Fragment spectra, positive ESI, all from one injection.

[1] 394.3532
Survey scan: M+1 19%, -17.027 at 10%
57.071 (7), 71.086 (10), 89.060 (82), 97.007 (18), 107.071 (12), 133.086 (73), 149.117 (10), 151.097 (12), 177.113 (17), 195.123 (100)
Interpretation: C21H48NO5+; most likely C21H44O5 as [M+NH4]+. No structure assigned. Confidence 0.96. Eluted at 1224 s. CE 27.5.
Peak assignments: 57.071 C4H9+ | 71.086 C5H11+ | 107.071 C4H11O3+ | 149.117 C7H17O3+ | 151.097 C6H15O4+ | 195.123 C8H19O5+ (loss of C13H29N)
Possible structures for C21H44O5 [M+NH4]+ (probability): 2-[2-[2-(2-tridecoxyethoxy)ethoxy]ethoxy]ethanol, CCCCCCCCCCCCCOCCOCCOCCOCCO: 13% | 2-[2-[2-(2-tridecan-7-yloxyethoxy)ethoxy]ethoxy]ethanol, CCCCCCC(CCCCCC)OCCOCCOCCOCCO: 6% | CCCCCCCCCCCC(C)OCCOCCOCCOCCO (in silico): 4% | not listed: 77%

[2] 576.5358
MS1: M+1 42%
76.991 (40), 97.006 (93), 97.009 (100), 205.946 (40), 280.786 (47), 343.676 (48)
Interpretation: No confident match or formula. Eluted at 1219 s. CE 27.5.

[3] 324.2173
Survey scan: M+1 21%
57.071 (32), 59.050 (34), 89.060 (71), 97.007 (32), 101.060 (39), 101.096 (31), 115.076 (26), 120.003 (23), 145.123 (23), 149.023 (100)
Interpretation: Composition C18H30NO4+; not identified further. Class: Benzene and substituted derivatives. Confidence 0.90. Eluted at 1223 s. CE 27.5.
Peak assignments: 57.071 C4H9+ | 59.050 C3H7O+ | 101.060 C5H9O2+ | 101.096 C6H13O+ | 115.076 C6H11O2+ | 145.123 C8H17O2+ (loss of C10H13NO2) | 149.023 C8H5O3+ (loss of C10H25NO)

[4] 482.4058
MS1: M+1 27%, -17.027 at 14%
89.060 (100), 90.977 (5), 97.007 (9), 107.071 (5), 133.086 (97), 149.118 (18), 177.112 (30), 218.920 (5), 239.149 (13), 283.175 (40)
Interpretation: C25H56NO7+; most likely C25H52O7 as [M+NH4]+. No structure assigned. Class: Organooxygen compounds. Confidence 0.90. Eluted at 1224 s. CE 27.5.
Peak assignments: 107.071 C4H11O3+ | 149.118 C7H17O3+ | 239.149 C10H23O6+ | 283.175 C12H27O7+ (loss of C13H29N)
Possible structures for C25H52O7 [M+NH4]+ (probability): CCCCCCCCCCCCCOCCOCCOCCOCCOCCOCCO: 27% | CCCCCCCCCCCC(C)OCCOCCOCCOCCOCCOCCO (in silico): 8% | not listed: 65%

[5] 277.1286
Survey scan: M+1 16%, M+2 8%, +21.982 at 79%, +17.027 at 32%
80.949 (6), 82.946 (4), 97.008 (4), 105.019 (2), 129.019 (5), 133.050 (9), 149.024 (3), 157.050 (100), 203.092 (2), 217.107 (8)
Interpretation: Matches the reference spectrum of Triethyl citrate. Formula C12H20O7, ion [M+H]+, structure CCOC(=O)CC(O)(CC(=O)OCC)C(=O)OCC. Stereochemistry is not determined. Eluted at 1219 s. CE 27.5.
Peak assignments: 105.019 C3H5O4+ (loss of C9H16O3) | 129.019 C5H5O4+ (loss of C7H16O3) | 133.050 C5H9O4+ (loss of C7H12O3) | 157.050 C7H9O4+ (loss of C5H12O3) | 203.092 C9H15O5+ (loss of C3H6O2)

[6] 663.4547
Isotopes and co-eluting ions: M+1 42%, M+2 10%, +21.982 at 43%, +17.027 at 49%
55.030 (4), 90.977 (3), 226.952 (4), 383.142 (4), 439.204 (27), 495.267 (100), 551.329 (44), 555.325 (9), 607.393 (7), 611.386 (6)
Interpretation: Neutral formula C42H63O4P ([M+H]+); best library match Tris(2,4-di-tert-butylphenyl)phosphate, SMILES c1(C(C)(C)C)cc(C(C)(C)C)ccc1OP(=O)(Oc1ccc(C(C)(C)C)cc1C(C)(C)C)Oc1ccc(C(C)(C)C)cc1C(C)(C)C. A positional isomer or stereoisomer could give the same spectrum. Eluted at 1216 s. CE 27.5.
Peak assignments: 383.142 C22H24O4P+ | 439.204 C26H32O4P+ | 495.267 C30H40O4P+ (loss of C12H24) | 551.329 C34H48O4P+ (loss of C8H16) | 607.393 C38H56O4P+ (loss of C4H8)

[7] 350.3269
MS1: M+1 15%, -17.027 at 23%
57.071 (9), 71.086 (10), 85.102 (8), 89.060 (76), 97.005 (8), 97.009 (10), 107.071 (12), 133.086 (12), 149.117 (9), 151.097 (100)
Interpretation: C19H44NO4+; most likely C19H40O4 as [M+NH4]+. No structure assigned. Confidence 0.91. Eluted at 1222 s. CE 27.5.
Peak assignments: 57.071 C4H9+ | 71.086 C5H11+ | 85.102 C6H13+ | 107.071 C4H11O3+ | 149.117 C7H17O3+ | 151.097 C6H15O4+ (loss of C13H29N)
Possible structures for C19H40O4 [M+NH4]+ (probability): 2-[2-(2-tridecoxyethoxy)ethoxy]ethanol, CCCCCCCCCCCCCOCCOCCOCCO: 50% | 2-[2-(2-tridecan-2-yloxyethoxy)ethoxy]ethanol, CCCCCCCCCCCC(C)OCCOCCOCCO: 7% | 2-[2-[2-(11-methyldodecoxy)ethoxy]ethoxy]ethanol, CC(C)CCCCCCCCCCOCCOCCOCCO: 3% | not listed: 40%

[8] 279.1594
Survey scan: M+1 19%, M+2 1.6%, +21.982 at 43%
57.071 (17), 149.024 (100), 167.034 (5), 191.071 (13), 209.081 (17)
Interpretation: C16H23O4+; most likely C16H22O4 as [M+H]+. No structure assigned. Confidence 0.96. Eluted at 1217 s. CE 27.5.
Peak assignments: 57.071 C4H9+ | 149.024 C8H5O3+ (loss of C8H18O) | 167.034 C8H7O4+ (loss of C8H16) | 191.071 C11H11O3+ (loss of C5H12O) | 209.081 C11H13O4+ (loss of C5H10)
Possible structures for C16H22O4 [M+H]+ (probability): 2-O-pentan-2-yl 1-O-propyl benzene-1,2-dicarboxylate, CCCOC(=O)c1ccccc1C(=O)OC(C)CCC: 6% | Dibutyl phthalate, CCCCOC(=O)c1ccccc1C(=O)OCCCC: 4% | Diisobutyl phthalate, CC(C)COC(=O)c1ccccc1C(=O)OCC(C)C: 3% | not listed: 87%

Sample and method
Source: Homo sapiens
Acquired on: Thermo Q Exactive Orbitrap
Run details: time: day 12; method: ACN phase; reversed phase C18; positive mode; treatment: adipogenic differentiation cocktail; extract: ACN phase; strain: TERT-hWA; material: Adipocyte spheroids
Title: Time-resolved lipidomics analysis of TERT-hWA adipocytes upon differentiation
